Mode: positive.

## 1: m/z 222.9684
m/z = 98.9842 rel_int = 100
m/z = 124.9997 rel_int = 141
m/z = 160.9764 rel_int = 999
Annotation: Composition C4H10Cl2O4P+; not identified further. Possibly formed in the source. Estimated probability 0.95. Retention 3 s.

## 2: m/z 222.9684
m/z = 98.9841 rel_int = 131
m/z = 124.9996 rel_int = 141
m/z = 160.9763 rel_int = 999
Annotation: Composition C4H10Cl2O4P+; not identified further. Possibly formed in the source. Estimated probability 0.95. Retention 65 s.

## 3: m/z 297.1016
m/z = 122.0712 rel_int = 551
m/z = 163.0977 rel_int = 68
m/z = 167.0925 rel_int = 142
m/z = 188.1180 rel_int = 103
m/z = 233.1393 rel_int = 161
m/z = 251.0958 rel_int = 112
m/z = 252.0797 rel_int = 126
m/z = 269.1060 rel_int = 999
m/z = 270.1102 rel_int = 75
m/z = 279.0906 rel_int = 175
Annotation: Tentative composition C12H17N4O3S+. Estimated probability 0.81. Retention 76 s.

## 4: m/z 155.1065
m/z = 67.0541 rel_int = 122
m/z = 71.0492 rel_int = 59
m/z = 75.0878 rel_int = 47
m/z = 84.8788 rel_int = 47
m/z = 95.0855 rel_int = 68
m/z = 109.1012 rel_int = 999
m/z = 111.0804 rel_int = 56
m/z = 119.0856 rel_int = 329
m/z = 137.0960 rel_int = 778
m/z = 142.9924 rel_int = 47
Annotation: Composition C9H15O2+; not identified further. Estimated probability 1.00. Retention 112 s.

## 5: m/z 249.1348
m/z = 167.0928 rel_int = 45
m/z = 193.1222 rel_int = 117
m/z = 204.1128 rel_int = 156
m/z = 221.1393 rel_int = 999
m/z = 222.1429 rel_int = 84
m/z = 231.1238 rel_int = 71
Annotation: Fragments: 231.1238 C12H15N4O+, 204.1128 C11H14N3O+, 167.0928 C7H11N4O+. Precursor ion composition C12H17N4O2+; no structure assigned. Retention 126 s.

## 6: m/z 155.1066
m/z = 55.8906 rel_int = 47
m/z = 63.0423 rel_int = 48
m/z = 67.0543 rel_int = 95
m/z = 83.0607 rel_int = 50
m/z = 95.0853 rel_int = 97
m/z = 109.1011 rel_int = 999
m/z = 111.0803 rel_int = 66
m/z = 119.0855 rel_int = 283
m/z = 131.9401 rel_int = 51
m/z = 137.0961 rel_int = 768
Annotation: Main product ions: 137.0961 C9H13O+, 109.1011 C8H13+. Likely formula C9H14O2 ([M+H]+, ion C9H15O2+). Estimated probability 0.93. Retention 290 s.

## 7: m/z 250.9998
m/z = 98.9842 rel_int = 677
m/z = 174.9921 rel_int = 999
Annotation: Composition C6H14Cl2O4P+; not identified further. Possibly formed in the source. Estimated probability 0.97. Retention 564 s.

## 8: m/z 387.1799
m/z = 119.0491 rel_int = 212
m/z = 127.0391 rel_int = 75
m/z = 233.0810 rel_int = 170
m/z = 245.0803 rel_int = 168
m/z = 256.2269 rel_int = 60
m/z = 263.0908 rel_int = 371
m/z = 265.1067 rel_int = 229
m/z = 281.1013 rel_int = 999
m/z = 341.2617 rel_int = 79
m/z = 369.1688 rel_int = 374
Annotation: Fragment formulas: 369.1688 C22H25O5+, 281.1013 C14H17O6+, 263.0908 C14H15O5+. Tentative composition C22H27O6+. Estimated probability 0.85. Retention 1030 s.

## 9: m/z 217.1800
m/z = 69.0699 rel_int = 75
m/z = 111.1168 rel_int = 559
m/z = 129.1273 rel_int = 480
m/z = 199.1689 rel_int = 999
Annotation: Likely formula C12H24O3 ([M+H]+, ion C12H25O3+). Estimated probability 0.99. Retention 1132 s.
Structure candidates for C12H24O3 [M+H]+, most likely first: CC(C)C(=O)OCC(C)(C)C(O)C(C)C: 10%; 3-hydroxy-2,4,4-trimethylpentyl 2-methylpropanoate, CC(C)C(=O)OCC(C)C(O)C(C)(C)C: 3%; other: 87%

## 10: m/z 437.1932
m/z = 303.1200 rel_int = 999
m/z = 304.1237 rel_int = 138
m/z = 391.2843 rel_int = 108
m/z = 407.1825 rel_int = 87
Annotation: Likely formula C24H30O6 ([M+Na]+, ion C24H30NaO6+). Estimated probability 0.95. Retention 1150 s.
Structure candidates for C24H30O6 [M+Na]+, most likely first: Dimethyldibenzylidene sorbitol, Cc1ccc(C2OC3COC(c4ccc(C)c(C)c4)OC3C(C(O)CO)O2)cc1C: 23%; CCc1ccc(C2OC3COC(c4ccc(CC)cc4)OC3C(C(O)CO)O2)cc1: 5%; Cc1ccc(C2OC3COC(c4ccc(C)cc4C)OC3C(C(O)CO)O2)c(C)c1: 5%; Cc1ccc(C2OCC(C3OC(c4ccc(C)c(C)c4)OC3C(O)CO)O2)cc1C: 4%; other: 63%

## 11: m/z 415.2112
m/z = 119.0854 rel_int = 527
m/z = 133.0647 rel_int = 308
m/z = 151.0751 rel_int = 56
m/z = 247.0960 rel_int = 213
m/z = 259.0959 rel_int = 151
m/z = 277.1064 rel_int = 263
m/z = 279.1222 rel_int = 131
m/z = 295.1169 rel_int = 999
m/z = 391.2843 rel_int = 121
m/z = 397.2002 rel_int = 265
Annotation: Tentative composition C24H31O6+. Estimated probability 0.81. Retention 1153 s.

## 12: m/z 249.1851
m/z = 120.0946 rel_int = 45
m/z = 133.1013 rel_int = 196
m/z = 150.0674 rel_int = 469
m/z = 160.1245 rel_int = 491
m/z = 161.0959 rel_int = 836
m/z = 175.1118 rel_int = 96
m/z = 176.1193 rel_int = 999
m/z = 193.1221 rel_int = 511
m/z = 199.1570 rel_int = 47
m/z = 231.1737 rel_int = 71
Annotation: Composition C16H25O2+; not identified further. Estimated probability 0.96. Retention 1365 s.

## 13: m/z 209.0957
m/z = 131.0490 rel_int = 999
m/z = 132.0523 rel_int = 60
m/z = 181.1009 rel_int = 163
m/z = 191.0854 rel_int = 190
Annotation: Fragment formulas: 191.0854 C15H11+, 181.1009 C14H13+, 131.0490 C9H7O+. [M+H]+ of C15H12O: Chalcone, O=C(C=Cc1ccccc1)c1ccccc1. Likely class: Linear 1,3-diarylpropanoids. Estimated probability 0.96. Retention 1397 s.
Structure candidates for C15H12O [M+H]+, most likely first: Chalcone, O=C(C=Cc1ccccc1)c1ccccc1: 96%; other: 4%

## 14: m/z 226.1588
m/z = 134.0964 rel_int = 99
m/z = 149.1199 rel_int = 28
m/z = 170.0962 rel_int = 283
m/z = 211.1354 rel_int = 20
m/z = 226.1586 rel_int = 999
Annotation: Fragment formulas: 170.0962 C12H12N+, 134.0964 C9H12N+. Composition C16H20N+; not identified further. Likely class: Benzene and substituted derivatives. Estimated probability 1.00. Retention 1571 s.

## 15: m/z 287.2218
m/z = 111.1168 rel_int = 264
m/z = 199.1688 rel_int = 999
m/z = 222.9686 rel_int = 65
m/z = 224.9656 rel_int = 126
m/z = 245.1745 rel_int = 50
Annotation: Fragment formulas: 245.1745 C13H25O4+, 199.1688 C12H23O2+, 111.1168 C8H15+. Likely formula C16H30O4 ([M+H]+, ion C16H31O4+). Estimated probability 1.00. Retention 1612 s.
Structure candidates for C16H30O4 [M+H]+, most likely first: 2,2,4-Trimethyl-1,3-pentadienol diisobutyrate, CC(C)C(=O)OCC(C)(C)C(OC(=O)C(C)C)C(C)C: 19%; CCCOC(=O)C(C)(C)CCC(C)(C)C(=O)OCCC (in silico): 4%; dipropyl 2-(2-methylpropyl)-2-propan-2-ylpropanedioate, CCCOC(=O)C(CC(C)C)(C(=O)OCCC)C(C)C: 3%; other: 74%

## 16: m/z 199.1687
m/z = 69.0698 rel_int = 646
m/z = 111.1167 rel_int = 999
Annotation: Fragments: 111.1167 C8H15+, 69.0698 C5H9+. Composition C12H23O2+; not identified further. Estimated probability 0.92. Retention 1624 s.

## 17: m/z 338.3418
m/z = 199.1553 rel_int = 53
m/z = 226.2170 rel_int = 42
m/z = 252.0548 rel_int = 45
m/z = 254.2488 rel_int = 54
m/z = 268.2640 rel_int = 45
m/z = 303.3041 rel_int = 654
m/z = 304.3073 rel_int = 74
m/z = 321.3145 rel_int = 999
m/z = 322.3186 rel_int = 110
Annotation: Peaks explained: 321.3145 C22H41O+, 303.3041 C22H39+. Composition C22H44NO+; not identified further. Estimated probability 0.99. Retention 1657 s.

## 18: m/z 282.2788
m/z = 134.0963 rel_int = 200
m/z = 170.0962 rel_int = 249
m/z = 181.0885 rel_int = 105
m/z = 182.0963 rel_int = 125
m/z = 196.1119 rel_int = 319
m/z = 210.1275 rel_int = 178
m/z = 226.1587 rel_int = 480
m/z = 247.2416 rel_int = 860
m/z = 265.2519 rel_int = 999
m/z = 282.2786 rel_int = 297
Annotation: Fragment formulas: 265.2519 C18H33O+, 247.2416 C18H31+. Composition C18H36NO+; not identified further. Estimated probability 1.00. Retention 1854 s.

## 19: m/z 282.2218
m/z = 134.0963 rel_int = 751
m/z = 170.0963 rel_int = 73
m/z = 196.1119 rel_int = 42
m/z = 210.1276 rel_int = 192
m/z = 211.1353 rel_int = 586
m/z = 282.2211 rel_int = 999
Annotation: Likely formula C20H27N ([M+H]+, ion C20H28N+). Estimated probability 0.98. Retention 1866 s.
Structure candidates for C20H27N [M+H]+, most likely first: N-phenyl-4-(2,4,4-trimethylpentan-2-yl)aniline, CC(C)(C)CC(C)(C)c1ccc(Nc2ccccc2)cc1: 32%; DBDPA, CC(C)(C)c1ccc(Nc2ccc(C(C)(C)C)cc2)cc1: 4%; other: 64%

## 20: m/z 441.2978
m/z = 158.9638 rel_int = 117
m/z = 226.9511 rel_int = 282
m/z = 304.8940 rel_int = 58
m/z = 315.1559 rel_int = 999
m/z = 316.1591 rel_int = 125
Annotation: Likely formula C26H42O4 ([M+Na]+, ion C26H42NaO4+). This ion alone may not settle the call. Estimated probability 0.91. Retention 2278 s.

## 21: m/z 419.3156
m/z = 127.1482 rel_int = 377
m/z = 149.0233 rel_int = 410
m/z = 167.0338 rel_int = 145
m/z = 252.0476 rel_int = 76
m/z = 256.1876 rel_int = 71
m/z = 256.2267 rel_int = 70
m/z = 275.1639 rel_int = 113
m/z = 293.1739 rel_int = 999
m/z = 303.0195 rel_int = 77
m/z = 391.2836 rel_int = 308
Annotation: Likely formula C26H42O4 ([M+H]+, ion C26H43O4+). Likely class: Benzene and substituted derivatives. Estimated probability 0.94. Retention 2286 s.
Structure candidates for C26H42O4 [M+H]+, most likely first: Diisononyl phthalate, CC(C)CCCCCCOC(=O)c1ccccc1C(=O)OCCCCCCC(C)C: 25%; Bis(3,5,5-trimethylhexyl) phthalate, CC(CCOC(=O)c1ccccc1C(=O)OCCC(C)CC(C)(C)C)CC(C)(C)C: 11%; bis(3,5,5-trimethylhexyl) benzene-1,4-dicarboxylate, CC(CCOC(=O)c1ccc(C(=O)OCCC(C)CC(C)(C)C)cc1)CC(C)(C)C: 9%; Di(2,6-dimethyl-4-heptyl) phthalate, CC(C)CC(CC(C)C)OC(=O)c1ccccc1C(=O)OC(CC(C)C)CC(C)C: 4%; other: 51%

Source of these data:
Mass spectrometer: LTQ Orbitrap
Sample: run type: blank
Title: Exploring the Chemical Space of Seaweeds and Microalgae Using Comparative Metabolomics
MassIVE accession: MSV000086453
